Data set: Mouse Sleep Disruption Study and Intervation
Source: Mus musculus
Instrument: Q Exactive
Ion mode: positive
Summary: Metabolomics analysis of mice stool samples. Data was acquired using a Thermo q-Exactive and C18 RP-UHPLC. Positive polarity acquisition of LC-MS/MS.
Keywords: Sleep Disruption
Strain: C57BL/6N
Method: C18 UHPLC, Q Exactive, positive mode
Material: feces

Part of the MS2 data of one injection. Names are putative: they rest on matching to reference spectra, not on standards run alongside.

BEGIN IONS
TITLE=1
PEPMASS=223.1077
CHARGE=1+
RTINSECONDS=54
120.0807 100 C8H10N+ phenylalanine immonium
121.0841 9
165.0546 2 C9H9O3+ (loss of C2H6N2)
166.0862 65 C9H12NO2+ (loss of C2H3NO)
167.0897 7
177.1022 22 C10H13N2O+ (loss of CH2O2)
178.1054 3
223.1075 4 C11H15N2O3+ precursor
END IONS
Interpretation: C11H14N2O3, seen as [M+H]+. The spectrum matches Glycyl-L-phenylalanine, NCC(=O)NC(Cc1ccccc1)C(=O)O (MSI level 2).

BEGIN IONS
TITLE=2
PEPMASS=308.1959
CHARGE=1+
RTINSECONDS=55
70.0653 3 C4H8N+
72.0811 5 C4H10N+
84.0444 2 C4H6NO+
84.0808 5 C5H10N+
86.0965 10 C5H12N+
102.0547 2 C4H8NO2+
129.1020 3 C6H13N2O+
130.0860 2 C6H12NO2+
137.1073 16 C8H13N2+
138.1107 1
188.0704 2
221.1649 5 C13H21N2O+ (loss of C3H5NO2)
262.1909 3 C15H24N3O+ (loss of CH2O2)
264.2068 11 C15H26N3O+ (loss of CO2)
265.2099 2
266.1862 10 C14H24N3O2+ (loss of C2H2O)
290.1848 2 C16H24N3O2+ (loss of H2O)
308.1960 100 C16H26N3O3+ precursor
END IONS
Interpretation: Composition C16H26N3O3+; not identified further.

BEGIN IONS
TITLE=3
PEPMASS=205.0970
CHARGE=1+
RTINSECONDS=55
118.0649 7 C8H8N+ (loss of C3H5NO2)
132.0806 4 C9H10N+ (loss of C2H3NO2)
144.0806 12 C10H10N+ (loss of CH3NO2)
146.0599 76 C9H8NO+ (loss of C2H5NO)
147.0633 8
159.0916 8 C10H11N2+ (loss of CH2O2)
170.0597 4 C11H8NO+ (loss of H2O + NH3)
188.0703 100 C11H10NO2+ (loss of NH3)
189.0737 15
END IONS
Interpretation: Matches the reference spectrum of Tryptophan. Formula C11H12N2O2, ion [M+H]+, structure NC(Cc1c[nH]c2ccccc12)C(=O)O. The isomer O=C(O)CNCc1c[nH]c2ccccc12 fits about as well.

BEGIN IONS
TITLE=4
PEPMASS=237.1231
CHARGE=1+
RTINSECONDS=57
84.0808 2
86.0964 3
120.0807 82 C8H10N+
121.0840 7
131.0490 2
132.0807 3
149.0594 3
166.0862 100 C9H12NO2+ (loss of C3H5NO)
167.0896 11
191.1176 5 C11H15N2O+ (loss of CH2O2)
192.1017 8 C11H14NO2+ (loss of CH3NO)
213.9221 2
237.1230 5 C12H17N2O3+ precursor
END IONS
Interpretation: Likely formula C12H16N2O3 ([M+H]+, ion C12H17N2O3+).
Structure candidates for C12H16N2O3 [M+H]+, most likely first: Ala-phe, CC(N)C(=O)NC(Cc1ccccc1)C(=O)O: 0.30 | other: 0.70

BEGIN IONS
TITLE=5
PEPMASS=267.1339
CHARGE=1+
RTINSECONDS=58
56.0499 10 C3H6N+
70.0653 4 C4H8N+
72.0809 14 C4H10N+
74.0602 100 C3H8NO+
84.0444 4 C4H6NO+
84.0807 4 C5H10N+
86.0964 9 C5H12N+
120.0806 40 C8H10N+ phenylalanine immonium
136.0620 5
136.0757 6 C8H10NO+
137.0591 6 C8H9O2+
166.0862 56 C9H12NO2+
167.0894 6
203.1173 4 C12H15N2O+ (loss of CH2O2 + H2O)
221.1285 9 C12H17N2O2+ (loss of CH2O2)
249.1224 4 C13H17N2O3+ (loss of H2O)
250.1440 9
267.1347 14 C13H19N2O4+ precursor
END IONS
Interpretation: [M+H]+, C13H18N2O4, CC(O)C(N)C(=O)NC(Cc1ccccc1)C(=O)O, H-Thr-Phe-OH [level 2]

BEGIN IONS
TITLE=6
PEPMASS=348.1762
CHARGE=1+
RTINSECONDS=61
60.0447 17 C2H6NO+
70.0654 13 C4H8N+
72.0810 10 C4H10N+
74.0602 42 C3H8NO+
84.0444 16 C4H6NO+
84.0808 11 C5H10N+
86.0965 77 C5H12N+
126.0549 24 C6H8NO2+
129.0658 23 C5H9N2O2+
132.1017 57 C6H14NO2+
144.0655 32 C6H10NO3+
154.0500 17 C7H8NO3+
171.0761 58 C7H11N2O3+
189.0868 100 C7H13N2O4+
199.0711 11 C8H11N2O4+
201.1233 17 C9H17N2O3+
217.0819 89 C8H13N2O5+
247.1277 15 C10H19N2O5+
END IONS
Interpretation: Likely formula C14H25N3O7 ([M+H]+, ion C14H26N3O7+).

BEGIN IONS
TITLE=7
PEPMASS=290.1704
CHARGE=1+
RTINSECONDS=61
56.0500 11 C3H6N+
70.0653 10 C4H8N+
72.0811 12 C4H10N+
74.0603 100 C3H8NO+
84.0445 18 C4H6NO+
86.0965 86 C5H12N+
113.0710 10 C5H9N2O+
131.0815 55 C5H11N2O2+
132.1018 60 C6H14NO2+
143.1178 47 C7H15N2O+
144.1210 9
159.0763 78 C6H11N2O3+
189.1232 58 C8H17N2O3+
217.0653 12
248.8995 9
261.0540 67
262.0584 12
279.0645 20
END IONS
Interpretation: Likely formula C12H23N3O5 ([M+H]+, ion C12H24N3O5+).

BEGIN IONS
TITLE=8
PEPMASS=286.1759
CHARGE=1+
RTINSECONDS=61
70.0654 83 C4H8N+
72.0810 18 C4H10N+
84.0808 8 C5H10N+
86.0965 38 C5H12N+
110.0714 6 C5H8N3+
116.0704 16 C5H10NO2+
127.0865 100 C6H11N2O+
128.0897 8
129.1020 8 C6H13N2O+
130.0861 6 C6H12NO2+
136.0751 12 C8H10NO+
147.1125 8 C6H15N2O2+
155.0814 69 C7H11N2O2+
156.0844 8
173.0919 13 C7H13N2O3+
188.0699 8
229.1545 23 C11H21N2O3+ (loss of C2H3NO)
286.1750 9 C13H24N3O4+ precursor
END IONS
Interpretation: Likely formula C13H23N3O4 ([M+H]+, ion C13H24N3O4+).
Structure candidates for C13H23N3O4 [M+H]+, most likely first: Gly-Pro-Ile, CCC(C)C(NC(=O)C1CCCN1C(=O)CN)C(=O)O: 0.15 | Gly-Pro-Leu, CC(C)CC(NC(=O)C1CCCN1C(=O)CN)C(=O)O: 0.10 | other: 0.75

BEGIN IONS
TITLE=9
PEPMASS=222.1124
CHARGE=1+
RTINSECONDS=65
58.0656 49 C3H8N+
59.0734 3
72.0811 6 C4H10N+
73.0287 3 C3H5O2+
86.0966 8 C5H12N+
90.9766 27
91.0541 14 C7H7+
119.0491 52 C8H7O+
120.0807 79 C8H10N+
135.0441 14 C8H7O2+ (loss of C4H9NO)
163.0384 15 C9H7O3+ (loss of C3H9N)
166.0862 54 C9H12NO2+ (loss of C3H4O)
175.0870 6
176.9806 7
177.1014 20
178.1225 48 C11H16NO+ (loss of CO2)
199.9960 8
222.1125 100 C12H16NO3+ precursor
END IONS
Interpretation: Likely formula C12H15NO3 ([M+H]+, ion C12H16NO3+).

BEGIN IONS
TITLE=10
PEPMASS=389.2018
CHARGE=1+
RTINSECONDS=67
70.0654 15 C4H8N+
72.0810 100 C4H10N+
84.0445 42 C4H6NO+
86.0965 89 C5H12N+
101.0710 14 C4H9N2O+
102.0549 29 C4H8NO2+
129.0658 31 C5H9N2O2+
130.0495 15 C5H8NO3+
132.1018 71 C6H14NO2+
159.0764 12 C6H11N2O3+
187.0710 19 C7H11N2O4+
195.0761 12 C9H11N2O3+
197.1283 12 C10H17N2O2+
212.1027 14 C9H14N3O3+
240.0972 15 C10H14N3O4+
241.0818 18 C10H13N2O5+
243.1332 20 C11H19N2O4+
258.1084 18 C10H16N3O5+
END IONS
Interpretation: Likely formula C16H28N4O7 ([M+H]+, ion C16H29N4O7+).

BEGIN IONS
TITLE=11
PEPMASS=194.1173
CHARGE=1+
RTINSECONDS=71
58.0656 13 C3H8N+
59.0495 3 C3H7O+
89.0597 7
107.0491 3 C7H7O+ (loss of C4H9NO)
117.0333 1
133.0858 2
135.0439 52 C8H7O2+ (loss of C3H9N)
136.0472 5
138.0659 5
141.9701 3
145.0283 8
149.0596 2 C9H9O2+ (loss of C2H7N)
170.9729 4
177.0543 12
194.1174 100 C11H16NO2+ precursor
END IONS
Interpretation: Composition C11H16NO2+; not identified further.
Structure candidates for C11H16NO2 [M]+, most likely first: (4-carboxyphenyl)methyl-trimethylazanium, C[N+](C)(C)Cc1ccc(C(=O)O)cc1: 0.15 | other: 0.85

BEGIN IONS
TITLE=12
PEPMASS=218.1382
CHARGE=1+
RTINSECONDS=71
56.0500 6 C3H6N+
69.0702 9 C5H9+
70.0655 2
72.0810 2
86.0965 100 C5H12N+
87.0998 7
104.0707 3
109.1010 11 C8H13+
154.1226 72 C9H16NO+ (loss of CH2O2 + H2O)
154.9416 3
155.1259 9
172.1332 80 C9H18NO2+ (loss of CH2O2)
172.9533 6
173.1373 12
194.9433 31
195.9434 3
200.1275 8 C10H18NO3+ (loss of H2O)
218.1385 9 C10H20NO4+ precursor
END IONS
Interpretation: Composition C10H20NO4+; not identified further.
